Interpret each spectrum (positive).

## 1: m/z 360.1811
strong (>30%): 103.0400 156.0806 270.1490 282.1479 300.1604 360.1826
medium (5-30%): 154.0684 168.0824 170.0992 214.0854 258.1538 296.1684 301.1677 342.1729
Ion C20H26NO5+, likely [M+H]+ of C20H25NO5; structure open. Elutes at 190 s.

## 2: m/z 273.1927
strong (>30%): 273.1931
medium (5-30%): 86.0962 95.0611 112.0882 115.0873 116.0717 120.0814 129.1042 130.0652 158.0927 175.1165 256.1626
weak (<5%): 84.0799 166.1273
Ion C12H25N4O3+, likely [M+H]+ of C12H24N4O3; structure open. Class: Carboxylic acids and derivatives. Elutes at 119 s.
Chance of each structure for C12H24N4O3 [M+H]+: Arg-C6:0, CCCCCC(=O)NC(CCCNC(=N)N)C(=O)O (in silico), p=0.08 | CCCCCC(=O)NC(=N)NCCCC(N)C(=O)O (in silico), p=0.03 | not listed, p=0.89

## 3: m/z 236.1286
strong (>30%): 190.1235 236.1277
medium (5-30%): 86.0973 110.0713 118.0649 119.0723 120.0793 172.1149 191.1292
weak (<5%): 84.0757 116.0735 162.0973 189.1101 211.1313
Ion C13H18NO3+, likely [M+H]+ of C13H17NO3; structure open. Class: Carboxylic acids and derivatives. Elutes at 55 s.
Chance of each structure for C13H17NO3 [M+H]+: CC(=O)C(C)NC(Cc1ccccc1)C(=O)O (in silico), p=0.19 | not listed, p=0.81

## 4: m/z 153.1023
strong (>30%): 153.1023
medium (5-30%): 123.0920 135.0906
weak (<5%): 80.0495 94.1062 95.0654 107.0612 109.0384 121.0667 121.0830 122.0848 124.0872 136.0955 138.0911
Ion C8H13N2O+, likely [M+H]+ of C8H12N2O; structure open. Elutes at 67 s.
Chance of each structure for C8H12N2O [M+H]+: 2-(3,6-dimethylpyrazin-2-yl)ethanol, Cc1cnc(C)c(CCO)n1, p=0.30 | 2-(5,6-dimethylpyrazin-2-yl)ethanol, Cc1ncc(CCO)nc1C, p=0.07 | Cc1cnc(CCO)c(C)n1 (in silico), p=0.06 | not listed, p=0.57

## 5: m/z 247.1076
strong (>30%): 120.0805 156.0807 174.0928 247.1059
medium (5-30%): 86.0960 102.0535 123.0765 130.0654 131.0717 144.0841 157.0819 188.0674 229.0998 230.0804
The ion is C13H15N2O3+. Elutes at 74 s.

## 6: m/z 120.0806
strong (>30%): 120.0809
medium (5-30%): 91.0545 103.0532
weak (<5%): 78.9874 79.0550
The ion is C8H10N+. Possibly formed in the source. Elutes at 114 s.

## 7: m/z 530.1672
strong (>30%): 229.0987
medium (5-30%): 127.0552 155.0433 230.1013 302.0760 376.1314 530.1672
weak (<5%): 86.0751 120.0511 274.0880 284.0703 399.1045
Formula only (level 4): ion C25H21FN9O4+; adduct uncertain. Elutes at 161 s.

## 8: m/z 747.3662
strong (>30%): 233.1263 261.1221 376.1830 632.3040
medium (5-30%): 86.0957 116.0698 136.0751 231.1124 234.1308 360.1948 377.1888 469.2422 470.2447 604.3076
Ion C39H51N6O9+, likely [M+H]+ of C39H50N6O9; structure open. Class: Polypeptides. Elutes at 176 s.
Chance of each structure for C39H50N6O9 [M+H]+: CC(C)CC(NC(=O)C(Cc1ccccc1)NC(=O)C1CCC(=O)N1)C(=O)N1CCCC1C(=O)NC(Cc1ccc(O)cc1)C(=O)N1CCCC1C(=O)O (in silico), p=0.18 | not listed, p=0.82

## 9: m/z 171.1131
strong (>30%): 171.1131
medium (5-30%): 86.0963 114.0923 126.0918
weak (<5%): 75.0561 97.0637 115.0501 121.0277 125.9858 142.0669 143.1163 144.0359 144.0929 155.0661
Ion C8H15N2O2+, likely [M+H]+ of C8H14N2O2; structure open. Class: Carboxylic acids and derivatives. Elutes at 54 s.
Chance of each structure: Gly-Leu, CC(C)CC(NC(=O)CN)C(=O)O as [M+H-H2O]+, p=0.13 | 3-butylpiperazine-2,5-dione, CCCCC1NC(=O)CNC1=O as [M+H]+, p=0.05 | not listed, p=0.82

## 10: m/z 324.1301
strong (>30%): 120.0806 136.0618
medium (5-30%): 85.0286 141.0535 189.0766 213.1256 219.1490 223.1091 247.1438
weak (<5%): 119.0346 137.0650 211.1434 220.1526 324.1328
Ion C13H18N5O5+, likely [M+H]+ of C13H17N5O5; structure open. Class: Purine nucleosides. Elutes at 64 s.
Chance of each structure for C13H17N5O5 [M+H]+: CCC(=O)OC1C(O)C(CO)OC1n1cnc2c(N)ncnc21, p=0.17 | CCOC1OC2C(CO)OC(n3cnc4c(N)ncnc43)C2O1, p=0.12 | not listed, p=0.71

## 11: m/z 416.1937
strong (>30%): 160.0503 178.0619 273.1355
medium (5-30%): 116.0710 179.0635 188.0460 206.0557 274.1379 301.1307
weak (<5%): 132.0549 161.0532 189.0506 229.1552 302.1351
Ion C20H26N5O5+, likely [M+H]+ of C20H25N5O5; structure open. Class: Carboxylic acids and derivatives. Elutes at 173 s.

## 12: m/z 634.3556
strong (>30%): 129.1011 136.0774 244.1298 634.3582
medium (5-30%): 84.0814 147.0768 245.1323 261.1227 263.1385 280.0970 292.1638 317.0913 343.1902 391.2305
Ion C30H48N7O8+, likely [M+H]+ of C30H47N7O8; structure open. Class: Carboxylic acids and derivatives. Elutes at 91 s.
Chance of each structure for C30H47N7O8 [M+H]+: CC(C)C(NC(=O)C(CCCCN)NC(=O)C(N)Cc1ccc(O)cc1)C(=O)N1CCCC1C(=O)NC(CCC(N)=O)C(=O)O (in silico), p=0.21 | CC(C)C(NC(=O)C(Cc1ccc(O)cc1)NC(=O)C(N)CCCCN)C(=O)N1CCCC1C(=O)NC(CCC(N)=O)C(=O)O (in silico), p=0.04 | not listed, p=0.75

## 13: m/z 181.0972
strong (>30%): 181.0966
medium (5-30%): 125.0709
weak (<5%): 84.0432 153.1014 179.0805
The ion is C9H13N2O2+. Possibly formed in the source. Elutes at 129 s.

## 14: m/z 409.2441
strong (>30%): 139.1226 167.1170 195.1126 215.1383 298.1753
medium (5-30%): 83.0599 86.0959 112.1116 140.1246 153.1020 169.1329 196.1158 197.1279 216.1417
Ion C20H33N4O5+, likely [M+H]+ of C20H32N4O5; structure open. Class: Carboxylic acids and derivatives. Elutes at 144 s.
Chance of each structure for C20H32N4O5 [M+H]+: CC(C)C(NC(=O)C1CCCN1C(=O)C1CCCN1C(=O)C1CCCN1)C(=O)O (in silico), p=0.07 | CC(C)C(NC(=O)C1CCCN1C(=O)C1CCCN1)C(=O)N1CCCC1C(=O)O (in silico), p=0.05 | not listed, p=0.88

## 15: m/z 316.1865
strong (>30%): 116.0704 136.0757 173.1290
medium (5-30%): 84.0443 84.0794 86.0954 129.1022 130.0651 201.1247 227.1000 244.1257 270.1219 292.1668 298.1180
Ion C14H26N3O5+, likely [M+H]+ of C14H25N3O5; structure open. Elutes at 81 s.

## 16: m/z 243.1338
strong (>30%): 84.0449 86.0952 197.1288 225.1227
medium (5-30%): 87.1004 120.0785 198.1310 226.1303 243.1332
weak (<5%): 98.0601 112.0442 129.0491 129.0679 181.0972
Ion C11H19N2O4+, likely [M+H]+ of C11H18N2O4; structure open. Class: Carboxylic acids and derivatives. Elutes at 110 s.
Chance of each structure for C11H18N2O4 [M+H]+: 3-(5-butan-2-yl-3,6-dioxopiperazin-2-yl)propanoic acid, CCC(C)C1NC(=O)C(CCC(=O)O)NC1=O, p=0.07 | PyroglutamylIsoleucine, CCC(C)C(NC(=O)C1CCC(=O)N1)C(=O)O, p=0.06 | Pyroglutamylleucine, CC(C)CC(NC(=O)C1CCC(=O)N1)C(=O)O, p=0.05 | not listed, p=0.82

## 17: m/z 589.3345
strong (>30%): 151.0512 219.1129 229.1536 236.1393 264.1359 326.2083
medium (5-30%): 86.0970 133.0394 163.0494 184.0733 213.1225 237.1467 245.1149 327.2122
Ion C29H45N6O7+, likely [M+H]+ of C29H44N6O7; structure open. Elutes at 182 s.

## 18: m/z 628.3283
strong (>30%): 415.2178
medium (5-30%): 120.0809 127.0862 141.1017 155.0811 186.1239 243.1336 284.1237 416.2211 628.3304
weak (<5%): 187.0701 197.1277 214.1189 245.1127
Ion C27H46N7O10+, likely [M+H]+ of C27H45N7O10; structure open. Elutes at 143 s.
Chance of each structure for C27H45N7O10 [M+H]+: CCC(C)C(NC(=O)C(CCC(=O)O)NC(=O)CNC(=O)C1CCCN1C(=O)C(NC(=O)C(N)CC(N)=O)C(C)C)C(=O)O (in silico), p=0.08 | CC(C)CC(NC(=O)C(CCC(=O)O)NC(=O)CNC(=O)C1CCCN1C(=O)C(NC(=O)C(N)CC(N)=O)C(C)C)C(=O)O (in silico), p=0.03 | not listed, p=0.89

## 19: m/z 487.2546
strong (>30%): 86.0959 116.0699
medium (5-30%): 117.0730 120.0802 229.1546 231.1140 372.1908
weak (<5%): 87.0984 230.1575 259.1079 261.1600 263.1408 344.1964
Ion C25H35N4O6+, likely [M+H]+ of C25H34N4O6; structure open. Class: Polypeptides. Elutes at 170 s.
Chance of each structure for C25H34N4O6 [M+H]+: CC(C)CC(NC(=O)C(Cc1ccccc1)NC(=O)C1CCC(=O)N1)C(=O)N1CCCC1C(=O)O (in silico), p=0.09 | CCC(C)C(NC(=O)C(Cc1ccccc1)NC(=O)C1CCC(=O)N1)C(=O)N1CCCC1C(=O)O (in silico), p=0.05 | not listed, p=0.86

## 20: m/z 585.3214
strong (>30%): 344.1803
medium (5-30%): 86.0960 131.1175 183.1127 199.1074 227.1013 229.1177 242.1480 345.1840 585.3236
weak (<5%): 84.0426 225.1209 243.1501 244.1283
Ion C26H45N6O9+, likely [M+H]+ of C26H44N6O9; structure open. Class: Carboxylic acids and derivatives. Elutes at 141 s.
Chance of each structure for C26H44N6O9 [M+H]+: CC(C)CC(N)C(=O)NC(CCC(N)=O)C(=O)N1CCCC1C(=O)NC(CCC(=O)O)C(=O)NC(C(=O)O)C(C)C (in silico), p=0.11 | CCC(C)C(N)C(=O)NC(CCC(N)=O)C(=O)N1CCCC1C(=O)NC(CCC(=O)O)C(=O)NC(C(=O)O)C(C)C (in silico), p=0.07 | not listed, p=0.82

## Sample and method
Source given for the study: Homo sapiens
Instrument: maXis
Material: culture supernatant
Setting: anaerobic
Extract: SPE, 100% methanol elution
Method: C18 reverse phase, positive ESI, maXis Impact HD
Strain: Bacteroides sp. 2 1 16
Medium: tryptic soy broth
Study: HMP cultures full set
Keywords: bacteria, cultures, gut
Repository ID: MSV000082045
